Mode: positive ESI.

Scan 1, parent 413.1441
173.0960: 44 <C12H13O+>
201.0907: 48 <C13H13O2+>
215.1070: 58 <C14H15O2+>
227.1060: 41 <C15H15O2+>
229.1222: 43 <C15H17O2+>
231.1023: 45 <C14H15O3+>
241.1231: 48 <C16H17O2+>
243.1016: 53 <C15H15O3+>
245.1170: 44 <C15H17O3+>
257.1170: 56 <C16H17O3+>
285.1119: 70 <C17H17O4+>
287.1279: 44 <C17H19O4+>
289.1075: 54 <C16H17O5+>
303.1230: 69 <C17H19O5+>
313.1073: 61 <C18H17O5+>
331.1180: 100 <C18H19O6+ (CH6O4 lost)>
349.1284: 98 <C18H21O7+ (CH2O2 + H2O lost)>
359.1099: 52
367.1409: 49
377.1209: 85
378.1210: 54
395.1294: 71
-> C19H25O10+; most likely C19H24O10 as [M+H]+. No structure assigned. Estimated probability 0.96. tR 4.0 min.

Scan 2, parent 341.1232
145.1013: 39 <C11H13+>
159.1170: 36 <C12H15+>
161.0963: 43 <C11H13O+>
173.0961: 46 <C12H13O+>
187.1118: 39 <C13H15O+>
189.0913: 58 <C12H13O2+>
203.1066: 61 <C13H15O2+>
217.0862: 50 <C13H13O3+>
217.1219: 36 <C14H17O2+>
231.1017: 79 <C14H15O3+>
235.0961: 40 <C13H15O4+>
249.1117: 58 <C14H17O4+ (C2H4O4 lost)>
259.0965: 68 <C15H15O4+ (CH6O4 lost)>
259.1330: 50
263.0897: 39
277.1077: 100 <C15H17O5+ (CH2O2 + H2O lost)>
277.1435: 40
295.1164: 56
305.1030: 69 <C16H17O6+ (2 H2O lost)>
305.1393: 39
323.1110: 91
324.1462: 66
-> C16H21O8+; most likely C16H20O8 as [M+H]+. No structure assigned. Estimated probability 0.96. tR 4.0 min.

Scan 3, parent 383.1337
173.0963: 45 <C12H13O+>
185.0965: 43 <C13H13O+>
189.0912: 49 <C12H13O2+>
213.0912: 45 <C14H13O2+>
215.1069: 47 <C14H15O2+>
227.1069: 52 <C15H15O2+>
229.1225: 43 <C15H17O2+>
231.1014: 53 <C14H15O3+>
245.1170: 42 <C15H17O3+>
255.1023: 42 <C16H15O3+>
257.1174: 45 <C16H17O3+>
259.0960: 48 <C15H15O4+>
273.1123: 82 <C16H17O4+>
291.1231: 40 <C16H19O5+ (C2H4O4 lost)>
301.1072: 85 <C17H17O5+ (CH6O4 lost)>
301.1438: 48
319.1183: 100 <C17H19O6+ (CH2O2 + H2O lost)>
337.1273: 62 <C17H21O7+ (CH2O2 lost)>
347.1133: 80 <C18H19O7+ (2 H2O lost)>
347.1500: 57
365.1209: 98
383.1353: 61 <precursor>
-> C18H23O9+; most likely C18H22O9 as [M+H]+. No structure assigned. Estimated probability 0.94. tR 4.0 min.

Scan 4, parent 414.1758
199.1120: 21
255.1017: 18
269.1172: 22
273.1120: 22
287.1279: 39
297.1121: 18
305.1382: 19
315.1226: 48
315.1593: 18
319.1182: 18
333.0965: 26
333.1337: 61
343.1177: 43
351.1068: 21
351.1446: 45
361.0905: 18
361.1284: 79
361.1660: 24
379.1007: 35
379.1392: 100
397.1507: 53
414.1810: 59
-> Unassigned. tR 4.0 min.

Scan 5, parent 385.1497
157.1011: 40 <C12H13+>
171.1168: 40 <C13H15+>
173.0963: 40 <C12H13O+>
187.1122: 43 <C13H15O+>
201.0914: 39 <C13H13O2+>
215.1073: 54 <C14H15O2+>
219.1014: 43 <C13H15O3+>
229.1224: 45 <C15H17O2+>
243.1019: 48 <C15H15O3+>
257.1170: 69 <C16H17O3+>
259.1331: 44 <C16H19O3+>
261.1123: 53 <C15H17O4+>
275.1281: 74 <C16H19O4+>
285.1122: 70 <C17H17O4+>
289.1068: 39 <C16H17O5+ (C2H8O4 lost)>
303.1227: 100 <C17H19O5+ (CH6O4 lost)>
321.1338: 98 <C17H21O6+ (CH2O2 + H2O lost)>
331.1175: 57 <C18H19O6+ (3 H2O lost)>
349.1292: 82 <C18H21O7+ (2 H2O lost)>
350.1293: 58
367.1362: 58
368.1357: 50
-> C18H25O9+; most likely C18H24O9 as [M+H]+. No structure assigned. Estimated probability 0.82. tR 4.2 min.

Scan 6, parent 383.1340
187.1120: 35 <C13H15O+>
189.0913: 38 <C12H13O2+>
199.1113: 35 <C14H15O+>
215.1070: 40 <C14H15O2+>
229.1226: 47 <C15H17O2+>
231.1021: 44 <C14H15O3+>
245.1175: 44 <C15H17O3+>
255.1388: 35
259.0970: 41 <C15H15O4+>
273.1125: 65 <C16H17O4+>
273.1483: 38
291.1228: 49 <C16H19O5+ (C2H4O4 lost)>
301.1071: 72 <C17H17O5+ (CH6O4 lost)>
301.1440: 73
319.1181: 100 <C17H19O6+ (CH2O2 + H2O lost)>
319.1550: 53
337.1296: 48
347.1126: 60 <C18H19O7+ (2 H2O lost)>
347.1498: 65
365.1238: 77 <C18H21O8+ (H2O lost)>
365.1616: 54
383.1342: 41 <precursor>
-> The ion is C18H23O9+. Estimated probability 1.00. tR 4.4 min.

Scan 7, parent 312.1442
95.0492: 16 <C6H7O+>
113.0598: 16 <C6H9O2+>
119.0856: 19 <C9H11+>
136.0394: 26 <C7H6NO2+>
154.0497: 30 <C7H8NO3+>
182.0448: 100 <C8H8NO4+>
200.0552: 51 <C8H10NO5+>
203.1064: 19 <C13H15O2+>
205.1224: 19 <C13H17O2+>
231.1018: 26 <C14H15O3+ (CH7NO3 lost)>
232.0971: 25 <C13H14NO3+ (C2H8O3 lost)>
248.1292: 31 <C14H18NO3+ (CH2O2 + H2O lost)>
249.1118: 32 <C14H17O4+ (CH5NO2 lost)>
250.1066: 17 <C13H16NO4+ (C2H6O2 lost)>
259.0962: 15 <C15H15O4+ (2 H2O + NH3 lost)>
266.1396: 18 <C14H20NO4+ (CH2O2 lost)>
276.0880: 15
276.1247: 33
277.1075: 46 <C15H17O5+ (H2O + NH3 lost)>
294.1346: 65 <C15H20NO5+ (H2O lost)>
295.1179: 55 <C15H19O6+ (NH3 lost)>
312.1449: 78 <precursor>
-> Tentative composition C15H22NO6+. Estimated probability 0.89. tR 4.6 min.

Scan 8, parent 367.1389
171.1168: 36 <C13H15+>
173.0960: 36 <C12H13O+>
187.1119: 38 <C13H15O+>
215.1073: 51 <C14H15O2+>
229.1227: 49 <C15H17O2+>
239.1073: 33 <C16H15O2+>
241.1226: 33 <C16H17O2+>
243.1017: 40 <C15H15O3+>
257.1173: 60 <C16H17O3+>
259.1331: 33 <C16H19O3+>
261.1124: 40 <C15H17O4+>
275.1280: 63 <C16H19O4+ (C2H4O4 lost)>
285.1123: 63 <C17H17O4+ (CH6O4 lost)>
285.1484: 50
303.1230: 100 <C17H19O5+ (CH2O2 + H2O lost)>
303.1594: 49
321.1339: 61 <C17H21O6+ (CH2O2 lost)>
331.1179: 63 <C18H19O6+ (2 H2O lost)>
331.1547: 55
349.1297: 96
349.1674: 45
367.1394: 69 <precursor>
-> C18H23O8+; most likely C18H22O8 as [M+H]+. No structure assigned. Estimated probability 0.90. tR 4.6 min.

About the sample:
Source given for the study: environmental samples
Acquired on: Q Exactive
Study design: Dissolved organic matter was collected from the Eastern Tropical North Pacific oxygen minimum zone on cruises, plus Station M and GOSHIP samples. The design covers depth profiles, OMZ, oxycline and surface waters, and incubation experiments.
Extract: solid phase extraction (PPL), methanol
Latitude and longitude as deposited: 18.50 N, 108.50 W
Setting: AMZ
Material: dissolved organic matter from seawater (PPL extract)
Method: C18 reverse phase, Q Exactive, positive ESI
Study: Lab ETNP 2017 and 2018
